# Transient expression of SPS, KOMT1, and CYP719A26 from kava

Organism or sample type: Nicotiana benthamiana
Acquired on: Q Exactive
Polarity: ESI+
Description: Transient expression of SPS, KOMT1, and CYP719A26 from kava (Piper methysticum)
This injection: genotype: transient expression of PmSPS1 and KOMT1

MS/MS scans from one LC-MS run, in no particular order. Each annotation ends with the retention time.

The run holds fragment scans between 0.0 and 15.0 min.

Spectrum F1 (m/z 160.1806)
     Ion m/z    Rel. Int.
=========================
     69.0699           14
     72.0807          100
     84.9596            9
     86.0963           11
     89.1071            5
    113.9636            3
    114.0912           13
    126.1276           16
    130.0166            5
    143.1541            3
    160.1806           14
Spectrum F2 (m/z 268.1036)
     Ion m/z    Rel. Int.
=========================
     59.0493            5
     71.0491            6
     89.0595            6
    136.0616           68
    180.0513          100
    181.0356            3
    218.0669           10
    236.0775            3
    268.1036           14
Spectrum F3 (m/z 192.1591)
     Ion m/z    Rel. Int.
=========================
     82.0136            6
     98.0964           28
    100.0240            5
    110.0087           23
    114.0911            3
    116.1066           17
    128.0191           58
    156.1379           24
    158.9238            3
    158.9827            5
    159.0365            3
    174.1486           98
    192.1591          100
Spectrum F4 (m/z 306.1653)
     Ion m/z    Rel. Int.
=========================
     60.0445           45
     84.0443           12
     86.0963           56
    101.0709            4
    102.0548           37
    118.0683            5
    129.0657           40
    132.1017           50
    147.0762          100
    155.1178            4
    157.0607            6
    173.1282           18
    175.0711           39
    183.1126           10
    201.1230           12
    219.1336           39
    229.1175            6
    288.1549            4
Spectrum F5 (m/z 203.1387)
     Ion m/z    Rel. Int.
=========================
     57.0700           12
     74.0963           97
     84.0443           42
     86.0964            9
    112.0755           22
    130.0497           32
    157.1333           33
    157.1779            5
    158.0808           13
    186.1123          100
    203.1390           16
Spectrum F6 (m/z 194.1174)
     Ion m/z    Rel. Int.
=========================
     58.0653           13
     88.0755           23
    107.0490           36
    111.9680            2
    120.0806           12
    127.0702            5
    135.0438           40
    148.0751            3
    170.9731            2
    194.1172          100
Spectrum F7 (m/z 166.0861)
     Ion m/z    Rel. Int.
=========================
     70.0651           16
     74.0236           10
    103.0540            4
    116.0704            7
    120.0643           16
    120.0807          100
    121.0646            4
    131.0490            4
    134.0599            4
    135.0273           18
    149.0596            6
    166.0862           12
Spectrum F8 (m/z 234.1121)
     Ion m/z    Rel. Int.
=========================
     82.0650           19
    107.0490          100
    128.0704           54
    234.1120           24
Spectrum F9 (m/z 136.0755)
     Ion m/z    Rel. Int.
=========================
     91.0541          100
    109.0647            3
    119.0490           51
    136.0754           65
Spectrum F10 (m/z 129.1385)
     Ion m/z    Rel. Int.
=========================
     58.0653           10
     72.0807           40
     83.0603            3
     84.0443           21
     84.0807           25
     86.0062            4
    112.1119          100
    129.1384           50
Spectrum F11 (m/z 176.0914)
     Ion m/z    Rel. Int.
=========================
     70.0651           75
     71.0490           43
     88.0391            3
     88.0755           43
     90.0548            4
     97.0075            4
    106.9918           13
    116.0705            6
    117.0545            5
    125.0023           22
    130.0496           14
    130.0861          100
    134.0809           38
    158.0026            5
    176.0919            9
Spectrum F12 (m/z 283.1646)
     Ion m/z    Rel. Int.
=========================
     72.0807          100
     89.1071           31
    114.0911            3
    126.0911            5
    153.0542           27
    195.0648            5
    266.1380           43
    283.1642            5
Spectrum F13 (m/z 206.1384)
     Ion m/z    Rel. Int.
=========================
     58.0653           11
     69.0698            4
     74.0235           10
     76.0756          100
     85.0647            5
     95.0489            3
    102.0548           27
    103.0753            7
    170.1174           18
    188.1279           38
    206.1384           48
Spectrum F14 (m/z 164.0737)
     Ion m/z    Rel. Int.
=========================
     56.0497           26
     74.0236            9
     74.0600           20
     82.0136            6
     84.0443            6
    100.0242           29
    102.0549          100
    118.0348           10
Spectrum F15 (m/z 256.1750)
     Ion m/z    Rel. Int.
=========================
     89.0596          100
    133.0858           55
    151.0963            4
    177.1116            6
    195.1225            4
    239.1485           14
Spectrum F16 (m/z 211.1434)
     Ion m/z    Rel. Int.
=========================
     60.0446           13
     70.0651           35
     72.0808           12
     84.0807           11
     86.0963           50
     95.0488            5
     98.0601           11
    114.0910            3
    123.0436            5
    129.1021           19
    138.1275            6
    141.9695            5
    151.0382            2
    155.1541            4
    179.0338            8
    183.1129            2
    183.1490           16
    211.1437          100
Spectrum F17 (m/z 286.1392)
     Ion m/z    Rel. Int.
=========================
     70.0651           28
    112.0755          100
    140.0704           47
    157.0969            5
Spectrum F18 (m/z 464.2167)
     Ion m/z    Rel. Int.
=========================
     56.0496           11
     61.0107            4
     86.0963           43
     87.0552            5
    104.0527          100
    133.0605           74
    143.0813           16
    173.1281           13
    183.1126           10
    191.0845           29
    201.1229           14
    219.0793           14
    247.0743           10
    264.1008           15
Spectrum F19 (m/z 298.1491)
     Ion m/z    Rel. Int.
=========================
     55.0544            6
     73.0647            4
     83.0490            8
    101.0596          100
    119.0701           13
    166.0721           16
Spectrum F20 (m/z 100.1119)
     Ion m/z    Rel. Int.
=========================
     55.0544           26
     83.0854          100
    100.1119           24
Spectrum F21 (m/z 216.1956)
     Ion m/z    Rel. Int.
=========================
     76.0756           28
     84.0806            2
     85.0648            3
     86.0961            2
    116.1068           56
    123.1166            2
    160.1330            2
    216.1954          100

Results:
F1 (160.1806): The ion is C8H22N3+. (p = 1.00). Eluted at 0.7 min.
Fragment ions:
- 160.1806: C8H22N3+ precursor
- 89.1071: C4H13N2+ loss of C4H9N
- 86.0963: C5H12N+ loss of C3H10N2
- 72.0807: C4H10N+ loss of C4H12N2
- 69.0699: C5H9+ loss of C3H13N3
F2 (268.1036): Likely formula C10H13N5O4 ([M+H]+, ion C10H14N5O4+). (p = 0.95). Eluted at 2.8 min.
Fragment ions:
- 268.1036: C10H14N5O4+ precursor
- 218.0669: C9H8N5O2+ loss of CH6O2
- 180.0513: C6H6N5O2+ loss of C4H8O2
- 136.0616: C5H6N5+
- 89.0595: C4H9O2+
- 71.0491: C4H7O+
- 59.0493: C3H7O+
F3 (192.1591): [M+H]+ of C9H21NO3: Triisopropanolamine, CC(O)CN(CC(C)O)CC(C)O. Class: Organonitrogen compounds. Eluted at 1.0 min.
Fragment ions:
- 192.1591: C9H22NO3+ precursor
- 174.1486: C9H20NO2+ loss of H2O
- 156.1379: C9H18NO+ loss of 2 H2O
- 116.1066: C6H14NO+ loss of C3H8O2
- 98.0964: C6H12N+ loss of C3H10O3
Possible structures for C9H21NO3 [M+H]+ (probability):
- Triisopropanolamine, CC(O)CN(CC(C)O)CC(C)O 0.91
- not listed 0.09
F4 (306.1653): Likely formula C12H23N3O6 ([M+H]+, ion C12H24N3O6+). Class: Polypeptides. (p = 1.00). Eluted at 2.6 min.
Fragment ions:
- 229.1175: C10H17N2O4+ loss of C2H7NO2
- 219.1336: C9H19N2O4+ loss of C3H5NO2
- 201.1230: C9H17N2O3+
- 183.1126: C9H15N2O2+
- 175.0711: C6H11N2O4+
- 173.1282: C8H17N2O2+
- 157.0607: C6H9N2O3+
- 155.1178: C8H15N2O+
- 147.0762: C5H11N2O3+
- 132.1017: C6H14NO2+
- 129.0657: C5H9N2O2+
- 102.0548: C4H8NO2+
- 101.0709: C4H9N2O+
- 86.0963: C5H12N+
- 84.0443: C4H6NO+
- 60.0445: C2H6NO+
Possible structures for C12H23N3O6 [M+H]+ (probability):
- Ser-Ser-Leu, CC(C)CC(NC(=O)C(CO)NC(=O)C(N)CO)C(=O)O 0.49
- Ser-Ser-Ile, CCC(C)C(NC(=O)C(CO)NC(=O)C(N)CO)C(=O)O 0.10
- not listed 0.41
F5 (203.1387): Likely formula C9H18N2O3 ([M+H]+, ion C9H19N2O3+). (p = 0.99). Eluted at 2.5 min.
Fragment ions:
- 203.1390: C9H19N2O3+ precursor
- 186.1123: C9H16NO3+ loss of NH3
- 158.0808: C7H12NO3+ loss of C2H7N
- 157.1333: C8H17N2O+ loss of CH2O2
- 130.0497: C5H8NO3+ loss of C4H11N
- 112.0755: C6H10NO+ loss of C3H9NO2
- 86.0964: C5H12N+
- 84.0443: C4H6NO+
- 74.0963: C4H12N+
- 57.0700: C4H9+
Possible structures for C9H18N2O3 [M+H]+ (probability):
- 2-amino-5-(butylamino)-5-oxopentanoic acid, CCCCNC(=O)CCC(N)C(=O)O 0.05
- 2-amino-5-(2-methylpropylamino)-5-oxopentanoic acid, CC(C)CNC(=O)CCC(N)C(=O)O (in silico) 0.05
- not listed 0.90
F6 (194.1174): The ion is C11H16NO2+. (p = 1.00). Eluted at 2.3 min.
Fragment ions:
- 194.1172: C11H16NO2+ precursor
- 148.0751: C9H10NO+ loss of C2H6O
- 135.0438: C8H7O2+ loss of C3H9N
- 120.0806: C8H10N+ loss of C3H6O2
- 107.0490: C7H7O+ loss of C4H9NO
- 88.0755: C4H10NO+
- 58.0653: C3H8N+
F7 (166.0861): The ion is C9H12NO2+. Eluted at 1.2 min.
Fragment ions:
- 166.0862: C9H12NO2+ precursor
- 149.0596: C9H9O2+ loss of NH3
- 120.0807: C8H10N+ loss of CH2O2
- 116.0704: C5H10NO2+ loss of C4H2
- 74.0236: C2H4NO2+ loss of C7H8
- 70.0651: C4H8N+ loss of C5H4O2
F8 (234.1121): The ion is C13H16NO3+. Eluted at 2.6 min.
Fragment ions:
- 234.1120: C13H16NO3+ precursor
- 128.0704: C6H10NO2+
- 107.0490: C7H7O+
- 82.0650: C5H8N+
F9 (136.0755): The ion is C8H10NO+. May be an in-source fragment. (p = 1.00). Eluted at 1.3 min.
Fragment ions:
- 136.0754: C8H10NO+ precursor
- 119.0490: C8H7O+ loss of NH3
- 91.0541: C7H7+ loss of CH3NO
F10 (129.1385): The ion is C7H17N2+. (p = 1.00). Eluted at 0.7 min.
Fragment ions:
- 129.1384: C7H17N2+ precursor
- 112.1119: C7H14N+ loss of NH3
- 84.0807: C5H10N+ loss of C2H7N
- 72.0807: C4H10N+ loss of C3H7N
- 58.0653: C3H8N+ loss of C4H9N
F11 (176.0914): Likely formula C7H13NO4 ([M+H]+, ion C7H14NO4+). Eluted at 1.3 min.
Fragment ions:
- 176.0919: C7H14NO4+ precursor
- 134.0809: C5H12NO3+ loss of C2H2O
- 130.0861: C6H12NO2+ loss of CH2O2
- 130.0496: C5H8NO3+ loss of C2H6O
- 117.0545: C5H9O3+ loss of C2H5NO
- 116.0705: C5H10NO2+ loss of C2H4O2
- 88.0755: C4H10NO+ loss of C3H4O3
- 71.0490: C4H7O+
- 70.0651: C4H8N+
Possible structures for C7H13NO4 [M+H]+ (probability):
- 5-acetamido-2-hydroxypentanoic acid, CC(=O)NCCCC(O)C(=O)O 0.11
- 2-acetamido-5-hydroxypentanoic acid, CC(=O)NC(CCCO)C(=O)O (in silico) 0.07
- not listed 0.82
F12 (283.1646): Likely formula C14H22N2O4 ([M+H]+, ion C14H23N2O4+). Eluted at 2.8 min.
Fragment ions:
- 283.1642: C14H23N2O4+ precursor
- 266.1380: C14H20NO4+ loss of NH3
- 195.0648: C10H11O4+ loss of C4H12N2
- 153.0542: C8H9O3+
- 126.0911: C7H12NO+
- 89.1071: C4H13N2+
- 72.0807: C4H10N+
F13 (206.1384): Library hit: Dexpanthenol; C9H19NO4; [M+H]+; CC(C)(CO)C(O)C(=O)NCCCO. Eluted at 2.5 min.
Fragment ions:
- 206.1384: C9H20NO4+ precursor
- 188.1279: C9H18NO3+ loss of H2O
- 170.1174: C9H16NO2+ loss of 2 H2O
- 103.0753: C5H11O2+
- 102.0548: C4H8NO2+
- 95.0489: C6H7O+
- 85.0647: C5H9O+
- 76.0756: C3H10NO+
- 74.0235: C2H4NO2+
- 69.0698: C5H9+
- 58.0653: C3H8N+
F14 (164.0737): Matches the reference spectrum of S-methylmethionine. Formula C6H14NO2S, ion [M]+, structure C[S+](C)CCC(N)C(=O)O. Eluted at 0.9 min.
Fragment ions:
- 102.0549: C4H8NO2+ loss of C2H6S
- 84.0443: C4H6NO+ loss of C2H8OS
- 74.0600: C3H8NO+ loss of C3H6OS
- 74.0236: C2H4NO2+ loss of C4H10S
- 56.0497: C3H6N+
F15 (256.1750): [M+NH4]+ of C10H22O6: pentaethylene glycol, OCCOCCOCCOCCOCCO. Eluted at 3.1 min.
Fragment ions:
- 239.1485: C10H23O6+ loss of NH3
- 177.1116: C8H17O4+ loss of C2H9NO2
- 151.0963: C6H15O4+
- 133.0858: C6H13O3+
- 89.0596: C4H9O2+
Possible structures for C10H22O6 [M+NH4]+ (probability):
- pentaethylene glycol, OCCOCCOCCOCCOCCO 0.91
- not listed 0.09
F16 (211.1434): Likely formula C11H18N2O2 ([M+H]+, ion C11H19N2O2+). (p = 0.94). Eluted at 1.6 min.
Fragment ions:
- 211.1437: C11H19N2O2+ precursor
- 183.1490: C10H19N2O+ loss of CO
- 155.1541: C9H19N2+ loss of C2O2
- 138.1275: C9H16N+ loss of C2H3NO2
- 129.1021: C6H13N2O+ loss of C5H6O
- 123.0436: C7H7O2+ loss of C4H12N2
- 114.0910: C6H12NO+ loss of C5H7NO
- 98.0601: C5H8NO+
- 95.0488: C6H7O+
- 86.0963: C5H12N+
- 84.0807: C5H10N+
- 72.0808: C4H10N+
- 70.0651: C4H8N+
- 60.0446: C2H6NO+
Possible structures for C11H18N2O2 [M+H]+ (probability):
- Cyclo(proline-leucine), CC(C)CC1NC(=O)C2CCCN2C1=O 0.48
- not listed 0.52
F17 (286.1392): Likely formula C12H19N3O5 ([M+H]+, ion C12H20N3O5+). Eluted at 1.9 min.
Fragment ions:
- 157.0969: C7H13N2O2+
- 140.0704: C7H10NO2+
- 112.0755: C6H10NO+
- 70.0651: C4H8N+
Possible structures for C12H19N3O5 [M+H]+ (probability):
- CC(=O)N1CCCC1C(=O)NC(CCC(N)=O)C(=O)O (in silico) 0.15
- not listed 0.85
F18 (464.2167): Likely formula C18H33N5O7S ([M+H]+, ion C18H34N5O7S+). Eluted at 3.1 min.
Fragment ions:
- 264.1008: C9H18N3O4S+
- 201.1229: C9H17N2O3+
- 183.1126: C9H15N2O2+
- 173.1281: C8H17N2O2+
- 143.0813: C6H11N2O2+
- 133.0605: C4H9N2O3+
- 104.0527: C4H10NS+
- 87.0552: C3H7N2O+
- 86.0963: C5H12N+
- 56.0496: C3H6N+
Possible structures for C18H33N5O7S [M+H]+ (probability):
- CCC(C)C(N)C(=O)NC(CO)C(=O)NC(CCSC)C(=O)NC(CC(N)=O)C(=O)O (in silico) 0.13
- not listed 0.87
F19 (298.1491): Likely formula C11H20O8 ([M+NH4]+, ion C11H24NO8+). Eluted at 1.9 min.
Fragment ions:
- 119.0701: C5H11O3+
- 101.0596: C5H9O2+
- 83.0490: C5H7O+
- 55.0544: C4H7+
F20 (100.1119): The ion is C6H14N+. Class: Organonitrogen compounds. (p = 1.00). Eluted at 1.7 min.
Fragment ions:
- 100.1119: C6H14N+ precursor
- 83.0854: C6H11+ loss of NH3
- 55.0544: C4H7+ loss of C2H7N
F21 (216.1956): Level 3: related to the [M+H]+ ion of 4-Hydroxy-1-(2-hydroxyethyl)-2,2,6,6-tetramethylpiperidine, CC1(C)CC(O)CC(C)(C)N1CCO, with +CH2 (+14.0157 Da). That gives C12H25NO2 ([M+H]+). The scaffold is a hypothesis. Eluted at 1.8 min.
Fragment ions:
- 216.1954: C12H26NO2+ precursor
- 123.1166: C9H15+ loss of C3H11NO2
- 116.1068: C6H14NO+
- 85.0648: C5H9O+
- 84.0806: C5H10N+
- 76.0756: C3H10NO+
